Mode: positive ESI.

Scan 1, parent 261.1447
84.0193 4
84.0446 100 C4H6NO+ loss of C7H15NO4
85.0291 4
86.0967 65 C5H12N+ loss of C6H9NO5
87.1008 6
102.0532 14
114.0553 4
130.0496 38 C5H8NO3+ loss of C6H13NO2
132.1026 39 C6H14NO2+ loss of C5H7NO3
142.0497 11 C6H8NO3+ loss of C5H13NO2
151.1238 5
152.1065 10 C9H14NO+ loss of C2H7NO4
170.1174 20 C9H16NO2+ loss of C2H5NO3
197.1293 6
198.1131 50 C10H16NO3+ loss of CH5NO2
199.1180 5
244.0620 5
244.1187 14
Call: [M+H]+, C11H20N2O5, CC(C)CC(NC(=O)CCC(N)C(=O)O)C(=O)O, gamma-Glutamylleucine [level 2] Stereochemistry is not determined. Class: Organic acids and derivatives > Carboxylic acids and derivatives. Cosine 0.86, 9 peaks. It comes off at 0.9 min.

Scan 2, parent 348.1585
70.0667 4
74.0623 7
101.0702 13 C4H9N2O+
102.0786 4
104.0516 8
112.0748 5 C6H10NO+
113.0712 4 C5H9N2O+
116.0706 39 C5H10NO2+
129.1039 5
130.0854 5 C6H12NO2+
136.0760 32 C8H10NO+
137.0798 4
157.0968 100 C7H13N2O2+ loss of C7H13NO3S
158.1015 10
173.1295 8
205.1011 40 C8H17N2O2S+ loss of C6H9NO3
247.1109 6 C10H19N2O3S+ loss of C4H7NO2
262.1399 7 C10H20N3O5+ loss of C4H6S
Call: C14H26N3O5S+; most likely C14H25N3O5S as [M+H]+. No structure assigned. Likely class: Carboxylic acids and derivatives. It comes off at 1.0 min.
Ranked candidates for C14H25N3O5S [M+H]+: Thr-Met-Pro, CSCCC(NC(=O)C(N)C(C)O)C(=O)N1CCCC1C(=O)O, p=0.49; not listed, p=0.51

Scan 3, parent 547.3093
84.0447 5 C4H6NO+
101.0709 31 C4H9N2O+
120.0653 17 C4H10NO3+
173.1286 96 C8H17N2O2+
174.1302 10
182.1279 10 C9H16N3O+
183.1126 23 C9H15N2O2+
200.1389 40 C9H18N3O2+
201.1231 41 C9H17N2O3+
210.1247 10
211.1077 8 C10H15N2O3+
218.1494 5 C9H20N3O3+
228.1339 29 C10H18N3O3+
312.1565 9
329.1821 100 C14H25N4O5+
330.1829 20
347.1914 18 C14H27N4O6+
428.2509 12
Call: C23H43N6O9+; most likely C23H42N6O9 as [M+H]+. No structure assigned. Likely class: Carboxylic acids and derivatives. It comes off at 1.2 min.
Ranked candidates for C23H42N6O9 [M+H]+: CC(C)C(NC(=O)C(CCC(N)=O)NC(=O)C(NC(=O)C(N)C(C)O)C(C)C)C(=O)NC(C(=O)O)C(C)O (in silico), p=0.18; not listed, p=0.82

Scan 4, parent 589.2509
120.0808 37 C8H10N+
121.0830 2
130.0487 6 C5H8NO3+
149.0602 5 C9H9O2+
166.0860 100 C9H12NO2+
167.0894 9
186.0891 4
232.0967 12 C13H14NO3+
278.1032 19 C17H14N2O2+•
279.1075 3
295.1290 95 C14H19N2O5+
296.1309 16
Call: Ion formula C28H37N4O10+; adduct and structure open. Likely class: Carboxylic acids and derivatives. It comes off at 1.5 min.

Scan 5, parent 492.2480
104.0535 8 C4H10NS+
129.1020 34 C6H13N2O+
155.1173 64 C8H15N2O+
156.1195 7
157.0978 22 C7H13N2O2+
158.0996 7
189.0691 27
203.1213 100 C9H19N2OS+
204.1242 13
205.1169 14
231.1164 45
232.1195 6
244.1290 5 C10H18N3O4+
260.1423 9
262.1415 5
288.1375 86 C12H22N3O3S+
289.1416 16
359.2126 22
Call: C20H38N5O7S+; most likely C20H37N5O7S as [M+H]+. No structure assigned. It comes off at 2.8 min.
Ranked candidates for C20H37N5O7S [M+H]+: CSCCC(NC(=O)C(N)C(C)C)C(=O)NCC(=O)NC(C(=O)NC(CO)C(=O)O)C(C)C (in silico), p=0.15; not listed, p=0.85

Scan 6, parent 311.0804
92.0310 4
92.0506 24
108.0447 26 C6H6NO+
120.0585 4
121.0615 4
125.0592 4 C7H9O2+ loss of C5H6N4O2S
127.0501 4 C5H7N2O2+ loss of C7H8N2O2S
154.0606 15 C6H8N3O2+ loss of C6H7NO2S
155.0683 8
156.0095 43 C4H4N4OS+•
156.0760 100 C6H10N3O2+ loss of C6H5NO2S
157.0791 8
173.0587 7
177.0542 7
218.0215 8
230.0807 6
245.1009 14
311.0811 18 C12H15N4O4S+ precursor
Call: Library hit: Sulfadimethoxine; C12H14N4O4S; [M+H]+; c1cc(S(=O)(=O)Nc2cc(OC)nc(OC)n2)ccc1N. Could also be Sulfadoxine (COc1ncnc(NS(=O)(=O)c2ccc(N)cc2)c1OC). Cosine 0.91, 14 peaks. It comes off at 4.4 min.

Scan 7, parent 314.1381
91.0545 3 C7H7+ benzyl/tropylium
93.0698 5 C7H9+
103.0544 7 C8H7+
105.0438 2
117.0332 12 C8H5O+ loss of C10H15NO3
121.0645 59 C8H9O+ (piece *CCc1ccc(O)cc1)
122.0683 4
145.0279 70 C9H5O2+ loss of C9H15NO2
146.0308 7
149.0597 13 C9H9O2+ (piece *C=Cc1ccc(O)c(OC)c1)
177.0542 100 C10H9O3+ feruloyl acylium
178.0574 9
314.1379 6 C18H20NO4+ precursor
Call: C18H19NO4, seen as [M+H]+. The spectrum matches feruloyltyramine, COc1cc(C=CC(=O)NCCc2ccc(O)cc2)ccc1O (MSI level 2). (Benzenoids / Phenols). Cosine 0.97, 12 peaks. It comes off at 4.4 min.

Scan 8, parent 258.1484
107.0485 10 C7H7O+ loss of C9H13NO
115.0543 4 C9H7+ loss of C7H13NO2
117.0695 14 C9H9+ loss of C7H11NO2
131.0493 8 C9H7O+ loss of C7H13NO
145.0646 25 C10H9O+ loss of C6H11NO
146.0689 2
151.0992 8
152.1071 7 C9H14NO+ loss of C7H6O
155.0602 19
156.0629 2
173.0593 100 C11H9O2+ loss of C5H11N
174.0615 8
258.1498 16 C16H20NO2+ precursor
Call: Ion formula C16H20NO2+; adduct and structure open. It comes off at 5.2 min.

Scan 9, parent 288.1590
112.0763 3
115.0534 10 C9H7+ loss of C8H15NO3
137.0594 41 C8H9O2+ loss of C9H13NO
138.0630 3
143.0482 12 C10H7O+ loss of C7H15NO2
144.0545 3
147.0807 3
151.0977 3
152.1042 4
160.0510 10 C10H8O2+•
161.0592 7 C10H9O2+ loss of C7H13NO
171.0434 17 C11H7O2+ loss of C6H15NO
172.0479 3
175.0746 10 C11H11O2+ loss of C6H11NO
188.0468 8
203.0699 100 C12H11O3+ loss of C5H11N
204.0740 12
288.1572 13 C17H22NO3+ precursor
Call: Ion formula C17H22NO3+; adduct and structure open. It comes off at 5.3 min.

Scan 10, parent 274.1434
98.0606 2
115.0539 12 C9H7+ loss of C7H13NO3
124.0755 17 C7H10NO+ loss of C9H10O2
131.0469 2
135.0433 100 C8H7O2+ loss of C8H13NO
136.0467 6
139.0962 3
143.0498 10 C10H7O+ loss of C6H13NO2
159.0459 3
161.0565 2
171.0435 10 C11H7O2+ loss of C5H13NO
172.0478 2
173.0599 4
195.1385 4
201.0537 46 C12H9O3+ loss of C4H11N
202.0569 6
272.1281 6
274.1423 16 C16H20NO3+ precursor
Call: C16H20NO3+; most likely C16H19NO3 as [M+H]+. No structure assigned. Likely class: Benzodioxoles. It comes off at 5.5 min.
Ranked candidates for C16H19NO3 [M+H]+: Piperlonguminine, CC(C)CNC(=O)C=CC=Cc1ccc2c(c1)OCO2, p=0.24; Piperamide-C5:1, O=C(C=CCCc1ccc2c(c1)OCO2)N1CCCC1, p=0.07; not listed, p=0.69

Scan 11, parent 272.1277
98.0604 3 C5H8NO+ (piece *C(=O)N1CCCC1)
115.0542 31 C9H7+ loss of C7H11NO3
116.0578 3
117.0692 2 C9H9+ loss of C7H9NO3
135.0438 55 C8H7O2+ loss of C8H11NO
136.0471 4
137.0832 5
143.0488 37 C10H7O+ loss of C6H11NO2
144.0522 3
159.0440 7 C10H7O2+ loss of C6H11NO
171.0437 28 C11H7O2+ loss of C5H11NO
172.0475 3
173.0598 11 C11H9O2+ (piece *C=CC=Cc1ccc2c(c1)OCO2)
201.0542 100 C12H9O3+ (piece *C(=O)C=CC=Cc1ccc2c(c1)OCO2)
202.0579 11
272.1279 14 C16H18NO3+ precursor
Call: Piperyline, C16H17NO3, [M+H]+, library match (level 2). SMILES O=C(C=CC=Cc1ccc2c(c1)OCO2)N1CCCC1. It comes off at 5.6 min.

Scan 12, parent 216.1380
86.0975 2
103.0543 63 C8H7+ loss of C6H11NO
104.0555 5
105.0445 3
115.0534 2
131.0488 100 C9H7O+ loss of C5H11N
132.0511 6
169.0654 2
216.1379 24 C14H18NO+ precursor
Call: Ion formula C14H18NO+; adduct and structure open. Likely class: Cinnamic acids and derivatives. It comes off at 5.6 min.

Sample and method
Source given for the study: food metagenome
Mass spectrometer: maXis
Extract: ethanol-water
Method: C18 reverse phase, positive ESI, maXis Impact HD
Material: food
Data set: GFOP - Food - Plate1-26;28
